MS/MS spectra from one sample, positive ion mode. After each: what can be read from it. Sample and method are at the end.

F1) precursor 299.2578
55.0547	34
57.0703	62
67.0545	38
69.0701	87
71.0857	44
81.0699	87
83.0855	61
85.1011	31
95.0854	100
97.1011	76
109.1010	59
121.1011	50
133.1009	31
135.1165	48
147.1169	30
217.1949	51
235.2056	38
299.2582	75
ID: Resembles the [M+H]+ spectrum of FA 18:1 (m/z 283.2632); the precursor differs by +O. 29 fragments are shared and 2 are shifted. That gives C18H34O3 ([M+H]+). Likely change: an extra oxygen (hydroxylated or oxidized form). The link is tentative. Observed at 5.7 min.
Fragment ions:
299.2582 = precursor
235.2056 = C16H27O+ (C2H8O2 lost)
147.1169 = C11H15+ (C7H20O3 lost)
135.1165 = C10H15+ (C8H20O3 lost)
133.1009 = C10H13+ (C8H22O3 lost)
109.1010 = C8H13+ (C10H22O3 lost)
97.1011 = C7H13+
95.0854 = C7H11+
85.1011 = C6H13+
83.0855 = C6H11+
81.0699 = C6H9+
71.0857 = C5H11+
69.0701 = C5H9+
67.0545 = C5H7+
57.0703 = C4H9+
55.0547 = C4H7+

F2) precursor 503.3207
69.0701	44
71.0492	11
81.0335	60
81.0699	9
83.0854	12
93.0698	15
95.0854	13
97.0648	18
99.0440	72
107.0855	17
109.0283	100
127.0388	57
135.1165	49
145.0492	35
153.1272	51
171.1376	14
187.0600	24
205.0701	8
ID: Tentative composition C26H47O9+. Observed at 5.7 min.
Chance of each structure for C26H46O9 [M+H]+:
Ananatoside A, CCCCCCCC1CC(=O)OCC2OC(OC(CCCCCCC)CC(=O)O1)C(O)C(O)C2O 11%
not listed 89%
Fragment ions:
205.0701 = C8H13O6+
187.0600 = C8H11O5+
171.1376 = C10H19O2+
153.1272 = C10H17O+
145.0492 = C6H9O4+
135.1165 = C10H15+
127.0388 = C6H7O3+
109.0283 = C6H5O2+
107.0855 = C8H11+
99.0440 = C5H7O2+
97.0648 = C6H9O+
95.0854 = C7H11+
93.0698 = C7H9+
83.0854 = C6H11+
81.0699 = C6H9+
81.0335 = C5H5O+
71.0492 = C4H7O+
69.0701 = C5H9+

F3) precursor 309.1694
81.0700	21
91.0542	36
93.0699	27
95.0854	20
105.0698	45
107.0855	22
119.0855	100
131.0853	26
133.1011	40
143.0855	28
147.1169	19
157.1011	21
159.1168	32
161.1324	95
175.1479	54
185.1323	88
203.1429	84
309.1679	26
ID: Composition C17H25O5+; not identified further. Observed at 5.7 min.
Fragment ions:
309.1679 = precursor
203.1429 = C14H19O+ (C3H6O4 lost)
185.1323 = C14H17+ (C3H8O5 lost)
175.1479 = C13H19+ (C4H6O5 lost)
161.1324 = C12H17+ (C5H8O5 lost)
159.1168 = C12H15+ (C5H10O5 lost)
157.1011 = C12H13+ (C5H12O5 lost)
147.1169 = C11H15+ (C6H10O5 lost)
143.0855 = C11H11+ (C6H14O5 lost)
133.1011 = C10H13+ (C7H12O5 lost)
131.0853 = C10H11+ (C7H14O5 lost)
119.0855 = C9H11+ (C8H14O5 lost)
107.0855 = C8H11+
105.0698 = C8H9+
95.0854 = C7H11+
93.0699 = C7H9+
91.0542 = C7H7+
81.0700 = C6H9+

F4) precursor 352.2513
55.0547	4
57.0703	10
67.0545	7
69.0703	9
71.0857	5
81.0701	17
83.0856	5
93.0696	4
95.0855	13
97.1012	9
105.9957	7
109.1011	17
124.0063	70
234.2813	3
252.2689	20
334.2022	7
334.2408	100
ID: Likely formula C17H37NO4S ([M+H]+, ion C17H38NO4S+). Observed at 5.7 min.
Chance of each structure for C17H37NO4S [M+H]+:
Capnine, CC(C)CCCCCCCCCCCC(O)C(N)CS(=O)(=O)O 30%
CCCCCCCCCCCCCCC(O)C(N)CS(=O)(=O)O (in silico) 8%
not listed 62%
Fragment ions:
334.2408 = C17H36NO3S+ (H2O lost)
252.2689 = C17H34N+ (H4O4S lost)
124.0063 = C2H6NO3S+
109.1011 = C8H13+
105.9957 = C2H4NO2S+
97.1012 = C7H13+
95.0855 = C7H11+
83.0856 = C6H11+
81.0701 = C6H9+
71.0857 = C5H11+
69.0703 = C5H9+
67.0545 = C5H7+
57.0703 = C4H9+
55.0547 = C4H7+

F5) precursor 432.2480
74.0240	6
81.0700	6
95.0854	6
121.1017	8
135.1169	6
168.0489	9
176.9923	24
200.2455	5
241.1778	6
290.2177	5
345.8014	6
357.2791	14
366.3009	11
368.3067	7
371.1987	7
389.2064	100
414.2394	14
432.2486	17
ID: Composition C19H40NNaO6P+; not identified further. Observed at 5.8 min.
Fragment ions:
432.2486 = precursor
389.2064 = C17H35NaO6P+ (C2H5N lost)
241.1778 = C12H26NaO3+ (C7H14NO3P lost)
176.9923 = C3H7NaO5P+
135.1169 = C10H15+
95.0854 = C7H11+
81.0700 = C6H9+
74.0240 = C2H4NO2+

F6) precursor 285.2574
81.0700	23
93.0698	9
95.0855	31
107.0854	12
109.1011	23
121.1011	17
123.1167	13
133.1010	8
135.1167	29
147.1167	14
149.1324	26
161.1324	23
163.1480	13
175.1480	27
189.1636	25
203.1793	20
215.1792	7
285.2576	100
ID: Composition C21H33+; not identified further. Observed at 5.8 min.
Chance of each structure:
pregnanediol, CC(O)C1CCC2C3CCC4CC(O)CCC4(C)C3CCC12C as [M+H-2H2O]+ 46%
5alpha-pregnene-3beta-ol, C=CC1CCC2C3CCC4CC(O)CCC4(C)C3CCC12C as [M+H-H2O]+ 4%
not listed 50%
Fragment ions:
285.2576 = precursor
215.1792 = C16H23+ (C5H10 lost)
203.1793 = C15H23+ (C6H10 lost)
189.1636 = C14H21+ (C7H12 lost)
175.1480 = C13H19+ (C8H14 lost)
163.1480 = C12H19+ (C9H14 lost)
161.1324 = C12H17+ (C9H16 lost)
149.1324 = C11H17+ (C10H16 lost)
147.1167 = C11H15+ (C10H18 lost)
135.1167 = C10H15+ (C11H18 lost)
133.1010 = C10H13+ (C11H20 lost)
123.1167 = C9H15+ (C12H18 lost)
109.1011 = C8H13+ (C13H20 lost)
107.0854 = C8H11+ (C13H22 lost)
95.0855 = C7H11+ (C14H22 lost)
93.0698 = C7H9+ (C14H24 lost)
81.0700 = C6H9+

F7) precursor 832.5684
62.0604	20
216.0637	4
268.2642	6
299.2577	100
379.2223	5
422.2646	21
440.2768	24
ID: Not annotated. Observed at 5.8 min.

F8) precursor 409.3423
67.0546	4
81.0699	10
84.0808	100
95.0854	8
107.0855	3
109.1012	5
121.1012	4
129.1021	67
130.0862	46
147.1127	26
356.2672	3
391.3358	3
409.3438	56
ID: Likely formula C24H44N2O3 ([M+H]+, ion C24H45N2O3+). Observed at 5.9 min.
Fragment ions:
409.3438 = precursor
147.1127 = C6H15N2O2+
130.0862 = C6H12NO2+
129.1021 = C6H13N2O+
109.1012 = C8H13+
95.0854 = C7H11+
84.0808 = C5H10N+
81.0699 = C6H9+

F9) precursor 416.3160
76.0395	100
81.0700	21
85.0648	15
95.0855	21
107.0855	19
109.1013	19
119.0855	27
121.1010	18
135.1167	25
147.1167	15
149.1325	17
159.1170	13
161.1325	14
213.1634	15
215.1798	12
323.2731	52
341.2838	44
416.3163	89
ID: [M+H-H2O]+ of Glycolithocholic acid (C26H43NO4); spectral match. C(=O)(O)CNC(=O)CCC(C)C1CCC2C3CCC4CC(O)CCC4(C)C3CCC12C Regioisomers cannot be ruled out by MS2. Observed at 5.9 min.
Fragment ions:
416.3163 = precursor
341.2838 = C24H37O+ (C2H5NO2 lost)
323.2731 = C24H35+ (C2H7NO3 lost)
215.1798 = C16H23+
213.1634 = C16H21+
161.1325 = C12H17+
159.1170 = C12H15+
149.1325 = C11H17+
147.1167 = C11H15+
135.1167 = C10H15+
119.0855 = C9H11+
109.1013 = C8H13+
107.0855 = C8H11+
95.0855 = C7H11+
85.0648 = C5H9O+
81.0700 = C6H9+
76.0395 = C2H6NO2+

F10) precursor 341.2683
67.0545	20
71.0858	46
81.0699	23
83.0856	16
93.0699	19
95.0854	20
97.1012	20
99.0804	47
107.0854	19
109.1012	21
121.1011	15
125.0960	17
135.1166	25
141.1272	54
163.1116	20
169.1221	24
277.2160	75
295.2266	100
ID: Likely formula C20H36O4 ([M+H]+, ion C20H37O4+). Observed at 5.9 min.
Fragment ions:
295.2266 = C18H31O3+ (C2H6O lost)
277.2160 = C18H29O2+ (C2H8O2 lost)
169.1221 = C10H17O2+ (C10H20O2 lost)
163.1116 = C11H15O+ (C9H22O3 lost)
141.1272 = C9H17O+
135.1166 = C10H15+
125.0960 = C8H13O+
109.1012 = C8H13+
107.0854 = C8H11+
99.0804 = C6H11O+
97.1012 = C7H13+
95.0854 = C7H11+
93.0699 = C7H9+
83.0856 = C6H11+
81.0699 = C6H9+
71.0858 = C5H11+
67.0545 = C5H7+

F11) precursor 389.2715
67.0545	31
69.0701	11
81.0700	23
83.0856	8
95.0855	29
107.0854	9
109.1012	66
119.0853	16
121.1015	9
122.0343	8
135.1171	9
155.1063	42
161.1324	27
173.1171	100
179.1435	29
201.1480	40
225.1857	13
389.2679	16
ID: Formula only (level 4): C21H40O4S, [M+H]+. Observed at 6.0 min.
Fragment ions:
389.2679 = precursor
225.1857 = C14H25O2+ (C7H16O2S lost)
201.1480 = C11H21O3+ (C10H20OS lost)
179.1435 = C12H19O+
173.1171 = C9H17O3+
161.1324 = C12H17+
155.1063 = C9H15O2+
135.1171 = C10H15+
119.0853 = C9H11+
109.1012 = C8H13+
107.0854 = C8H11+
95.0855 = C7H11+
83.0856 = C6H11+
81.0700 = C6H9+
69.0701 = C5H9+
67.0545 = C5H7+

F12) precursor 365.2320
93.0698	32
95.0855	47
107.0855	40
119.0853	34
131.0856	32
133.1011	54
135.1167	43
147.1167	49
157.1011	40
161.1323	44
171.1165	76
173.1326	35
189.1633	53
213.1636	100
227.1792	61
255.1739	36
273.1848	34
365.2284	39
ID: Composition C21H33O5+; not identified further. This ion alone may not settle the call. Observed at 6.1 min.
Fragment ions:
365.2284 = precursor
273.1848 = C18H25O2+ (C3H8O3 lost)
255.1739 = C18H23O+ (C3H10O4 lost)
227.1792 = C17H23+ (C4H10O5 lost)
213.1636 = C16H21+ (C5H12O5 lost)
189.1633 = C14H21+ (C7H12O5 lost)
173.1326 = C13H17+ (C8H16O5 lost)
171.1165 = C13H15+ (C8H18O5 lost)
161.1323 = C12H17+
157.1011 = C12H13+
147.1167 = C11H15+
135.1167 = C10H15+
133.1011 = C10H13+
131.0856 = C10H11+
119.0853 = C9H11+
107.0855 = C8H11+
95.0855 = C7H11+
93.0698 = C7H9+

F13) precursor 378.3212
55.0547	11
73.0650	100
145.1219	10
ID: Composition C20H44NO5+; not identified further. Observed at 6.1 min.
Chance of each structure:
1,6,11,16,21-pentaoxacyclopentacosane, C1CCOCCCCOCCCCOCCCCOCCCCOC1 as [M+NH4]+ 49%
4-[4-[4-[4-(4-aminobutoxy)butoxy]butoxy]butoxy]butan-1-ol, NCCCCOCCCCOCCCCOCCCCOCCCCO as [M+H]+ 6%
not listed 45%
Fragment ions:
145.1219 = C8H17O2+
73.0650 = C4H9O+
55.0547 = C4H7+

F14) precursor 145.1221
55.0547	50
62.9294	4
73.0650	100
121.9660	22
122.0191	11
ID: Composition C8H17O2+; not identified further. Observed at 6.1 min.
Fragment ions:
73.0650 = C4H9O+ (C4H8O lost)
55.0547 = C4H7+ (C4H10O2 lost)

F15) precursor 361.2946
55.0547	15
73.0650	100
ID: Composition C20H41O5+; not identified further. Observed at 6.1 min.
Fragment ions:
73.0650 = C4H9O+
55.0547 = C4H7+

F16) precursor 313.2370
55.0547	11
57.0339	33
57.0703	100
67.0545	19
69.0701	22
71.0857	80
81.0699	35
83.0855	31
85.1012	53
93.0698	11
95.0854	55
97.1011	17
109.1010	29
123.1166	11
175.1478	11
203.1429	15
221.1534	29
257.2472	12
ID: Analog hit: MG 12:0 | [M+H-H2O]+ | delta +56.0262 | +C3H4O. 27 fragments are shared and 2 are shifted. Ion formula C18H33O4+. The scaffold is a hypothesis. Observed at 6.1 min.
Fragment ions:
123.1166 = C9H15+ (C9H18O4 lost)
109.1010 = C8H13+
97.1011 = C7H13+
95.0854 = C7H11+
93.0698 = C7H9+
85.1012 = C6H13+
83.0855 = C6H11+
81.0699 = C6H9+
71.0857 = C5H11+
69.0701 = C5H9+
67.0545 = C5H7+
57.0703 = C4H9+
57.0339 = C3H5O+
55.0547 = C4H7+

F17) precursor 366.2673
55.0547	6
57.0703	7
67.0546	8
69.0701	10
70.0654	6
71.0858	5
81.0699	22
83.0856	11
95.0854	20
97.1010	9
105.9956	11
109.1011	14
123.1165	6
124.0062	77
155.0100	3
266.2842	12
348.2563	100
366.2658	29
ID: Likely formula C18H39NO4S ([M+H]+, ion C18H40NO4S+). Observed at 6.1 min.
Chance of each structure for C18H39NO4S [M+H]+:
2-amino-3-hydroxy-octadecane-1-sulfonate, CCCCCCCCCCCCCCCC(O)C(N)CS(=O)(=O)O 49%
not listed 51%
Fragment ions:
366.2658 = precursor
348.2563 = C18H38NO3S+ (H2O lost)
266.2842 = C18H36N+ (H4O4S lost)
124.0062 = C2H6NO3S+
123.1165 = C9H15+
109.1011 = C8H13+
105.9956 = C2H4NO2S+
97.1010 = C7H13+
95.0854 = C7H11+
83.0856 = C6H11+
81.0699 = C6H9+
71.0858 = C5H11+
70.0654 = C4H8N+
69.0701 = C5H9+
67.0546 = C5H7+
57.0703 = C4H9+
55.0547 = C4H7+

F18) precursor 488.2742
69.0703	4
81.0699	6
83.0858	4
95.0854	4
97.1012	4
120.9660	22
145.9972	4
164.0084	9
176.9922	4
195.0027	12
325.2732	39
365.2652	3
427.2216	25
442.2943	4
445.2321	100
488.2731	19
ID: Likely formula C22H44NO7P ([M+Na]+, ion C22H44NNaO7P+). Observed at 6.1 min.
Fragment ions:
488.2731 = precursor
445.2321 = C20H39NaO7P+ (C2H5N lost)
427.2216 = C20H37NaO6P+ (C2H7NO lost)
325.2732 = C20H37O3+ (C2H7NNaO4P lost)
195.0027 = C3H9NaO6P+
176.9922 = C3H7NaO5P+
164.0084 = C2H8NNaO4P+
145.9972 = C2H6NNaO3P+
97.1012 = C7H13+
95.0854 = C7H11+
81.0699 = C6H9+
69.0703 = C5H9+

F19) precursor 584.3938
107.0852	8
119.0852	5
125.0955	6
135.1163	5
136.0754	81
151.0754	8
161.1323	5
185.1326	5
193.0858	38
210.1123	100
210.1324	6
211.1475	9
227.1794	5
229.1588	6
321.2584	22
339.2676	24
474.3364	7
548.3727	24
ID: Level 3: related to the [M+H]+ ion of Tyr-CDCA, CC(CCC(=O)NC(Cc1ccc(O)cc1)C(=O)O)C1CCC2C3C(O)CC4CC(O)CCC4(C)C3CCC12C, with +C2H4 (+28.0313 Da). (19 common, 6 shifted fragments) Ion C35H54NO6+, neutral C35H53NO6. The formula is firmer than the structure. Observed at 6.1 min.
Fragment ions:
548.3727 = C35H50NO4+ (2 H2O lost)
339.2676 = C24H35O+
321.2584 = C24H33+
229.1588 = C16H21O+
227.1794 = C17H23+
211.1475 = C16H19+
210.1123 = C11H16NO3+
193.0858 = C11H13O3+
185.1326 = C14H17+
161.1323 = C12H17+
151.0754 = C9H11O2+
136.0754 = C8H10NO+
135.1163 = C10H15+
125.0955 = C8H13O+
119.0852 = C9H11+
107.0852 = C8H11+

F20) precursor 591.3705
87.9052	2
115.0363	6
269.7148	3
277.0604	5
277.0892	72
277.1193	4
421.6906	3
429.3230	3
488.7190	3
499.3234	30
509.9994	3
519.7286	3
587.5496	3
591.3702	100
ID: Not annotated. Observed at 6.1 min.

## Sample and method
Source given for the study: environmental samples
MS platform: Q Exactive
Preparation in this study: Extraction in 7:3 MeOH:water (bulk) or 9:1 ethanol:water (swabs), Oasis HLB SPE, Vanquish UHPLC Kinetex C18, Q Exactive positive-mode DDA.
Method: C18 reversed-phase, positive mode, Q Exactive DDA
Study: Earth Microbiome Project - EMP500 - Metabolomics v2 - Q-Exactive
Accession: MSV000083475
